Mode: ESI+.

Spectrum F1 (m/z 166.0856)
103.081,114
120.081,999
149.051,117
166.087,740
C9H12NO2+; most likely C9H11NO2 as [M+H]+. No structure assigned. RT = 0.8 min.
Assigned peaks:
166.087: C9H12NO2+ (precursor)
120.081: C8H10N+ loss of CH2O2
Ranked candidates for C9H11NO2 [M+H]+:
Phenylalanine, NC(Cc1ccccc1)C(=O)O (34%)
not listed (66%)

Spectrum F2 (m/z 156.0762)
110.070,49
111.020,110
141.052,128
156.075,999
C6H10N3O2+; most likely C6H9N3O2 as [M+H]+. No structure assigned. RT = 0.9 min.
Assigned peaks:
156.075: C6H10N3O2+ (precursor)
111.020: C4H3N2O2+ loss of C2H7N
110.070: C5H8N3+ loss of CH2O2

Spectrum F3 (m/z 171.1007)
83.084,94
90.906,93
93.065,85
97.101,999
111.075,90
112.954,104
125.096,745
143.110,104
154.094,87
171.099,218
Ion formula C9H15O3+; adduct and structure open. RT = 3.1 min.
Assigned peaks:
125.096: C8H13O+ loss of CH2O2
97.101: C7H13+ loss of C2H2O3
83.084: C6H11+ loss of C3H4O3

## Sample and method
Sample origin: Homo sapiens
Mass spectrometer: maXis
Preparation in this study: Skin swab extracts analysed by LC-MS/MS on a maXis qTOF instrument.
Material: skin swab extract
Project: skin swabs
MassIVE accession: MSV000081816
